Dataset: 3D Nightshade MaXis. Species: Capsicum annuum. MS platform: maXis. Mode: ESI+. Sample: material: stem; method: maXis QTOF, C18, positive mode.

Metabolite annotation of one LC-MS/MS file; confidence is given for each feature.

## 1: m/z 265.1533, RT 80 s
{"peakList": {"117.032": [13, "C8H5O+"], "118.036": 4, "145.027": [55, "C9H5O2+"], "146.030": 7, "149.059": [7, "C9H9O2+ (*C=Cc1ccc(O)c(OC)c1)"], "177.053": [100, "C10H9O3+ feruloyl acylium"], "178.058": 11, "248.130": [4, "C14H18NO3+ (NH3 lost)"]}}
Assignment: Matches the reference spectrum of Feruloylputrescine. Formula C14H20N2O3, ion [M+H]+, structure COc1cc(C=CC(=O)NCCCCN)ccc1O. Compound class: Phenylpropanoids and polyketides / Cinnamic acids and derivatives.

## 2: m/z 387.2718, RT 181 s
{"peakList": {"178.119": 16, "179.122": 2, "205.130": [100, "C10H18N2NaO+"], "206.132": 12}}
Assignment: The ion is C20H36N4NaO2+.

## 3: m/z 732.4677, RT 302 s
{"peakList": {"98.096": [11, "C6H12N+"], "129.089": 4, "142.122": [100, "C8H16NO+"], "143.123": 15, "157.084": 9, "189.112": [15, "C9H17O4+"], "732.466": [8, "precursor"]}}
Assignment: [M+H]+ of Spinosyn A (C41H65NO10); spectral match. CCC1CCCC(OC2CCC(N(C)C)C(C)O2)C(C)C(=O)C2=CC3C(C=CC4CC(OC5OC(C)C(OC)C(OC)C5OC)CC43)C2CC(=O)O1 Stereochemistry is not determined. Class: Organic oxygen compounds / Organooxygen compounds.

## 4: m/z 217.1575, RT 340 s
{"peakList": {"91.053": 3, "105.070": 3, "121.066": [5, "C8H9O+ (C7H12 lost)"], "128.061": 3, "131.050": 3, "133.064": 4, "133.102": [12, "C10H13+ (C5H8O lost)"], "135.079": 5, "146.072": 20, "147.077": 3, "149.097": [4, "C10H13O+ (C5H8 lost)"], "157.100": 3, "160.090": 4, "161.095": [100, "C11H13O+ (C4H8 lost)"], "162.099": 9, "174.102": 3, "175.112": [9, "C12H15O+ (C3H6 lost)"], "176.115": 3}}
Assignment: The ion is C15H21O+.

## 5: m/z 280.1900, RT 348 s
{"peakList": {"109.102": 2, "137.094": 3, "150.090": 3, "152.106": [4, "C9H14NO+"], "165.091": 3, "182.119": 2, "194.082": 2, "195.087": 6, "224.127": [84, "C12H18NO3+ (C4H8 lost)"], "225.131": 12, "226.129": 3, "251.151": 3, "280.190": [100, "precursor"]}}
Assignment: Ion C16H26NO3+, likely [M+H]+ of C16H25NO3; structure open.

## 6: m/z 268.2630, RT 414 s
{"peakList": {"97.103": 5, "114.127": [5, "C7H16N+"], "128.145": 8, "142.156": 8, "156.172": 16, "170.189": [12, "C11H24N+ (C6H10O lost)"], "182.094": 6, "184.206": [11, "C12H26N+ (C5H8O lost)"], "212.201": [7, "C13H26NO+ (C4H8 lost)"], "226.253": [100, "C15H32N+ (C2H2O lost)"], "227.255": 25, "268.262": [49, "precursor"]}}
Assignment: The ion is C17H34NO+.
Possible structures for C17H33NO [M+H]+ (probability): CCCCC=CCCCCCCCCCNC(C)=O (in silico) (10%); none of these (90%)

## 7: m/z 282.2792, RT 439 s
{"peakList": {"97.101": [7, "C7H13+"], "111.117": [6, "C8H15+"], "114.092": [6, "C6H12NO+"], "135.116": [9, "C10H15+"], "142.159": [8, "C9H20N+"], "149.131": [8, "C11H17+"], "156.174": [6, "C10H22N+"], "163.146": 6, "170.189": 7, "184.205": [16, "C12H26N+ (C6H10O lost)"], "198.185": [7, "C12H24NO+ (C6H12 lost)"], "198.220": 12, "212.199": 11, "226.215": [6, "C14H28NO+ (C4H8 lost)"], "240.268": [100, "C16H34N+ (C2H2O lost)"], "241.270": 24, "247.239": 9, "282.278": [40, "precursor"]}}
Assignment: The ion is C18H36NO+.
Possible structures for C18H35NO [M+H]+ (probability): CCCCCCC=CCCCCCCCCNC(C)=O (in silico) (16%); none of these (84%)

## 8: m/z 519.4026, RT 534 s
{"peakList": {"117.029": 5, "145.028": [17, "C9H5O2+"], "149.060": [7, "C9H9O2+"], "177.054": [100, "C10H9O3+"], "178.057": 8, "191.106": [6, "C12H15O2+"], "232.126": 5, "250.142": 19, "253.179": [5, "C15H25O3+"], "278.140": 7, "296.149": 5, "408.269": 6, "517.343": 5}}
Assignment: Ion C32H55O5+, likely [M+H]+ of C32H54O5; structure open. Class: Cinnamic acids and derivatives.
Possible structures for C32H54O5 [M+H]+ (probability): COc1cc(C=CC(=O)OCCCCCCCCCCCCCCCCCCCCCCO)ccc1O (in silico) (14%); none of these (86%)

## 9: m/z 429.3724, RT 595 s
{"peakList": {"149.094": 5, "163.112": [20, "C11H15O+"], "164.081": 14, "165.091": [100, "C10H13O2+"], "166.095": 7, "175.111": [8, "C12H15O+"], "177.091": [13, "C11H13O2+"], "177.128": [4, "C12H17O+"], "187.112": 4, "191.106": [15, "C12H15O2+"], "203.144": 4, "205.121": [15, "C13H17O2+"], "219.138": [9, "C14H19O2+"], "233.152": 4, "247.168": [6, "C16H23O2+"], "261.184": 4, "289.215": [5, "C19H29O2+"], "429.372": [24, "precursor"]}}
Assignment: The ion is C29H49O2+. Class: Prenol lipids.
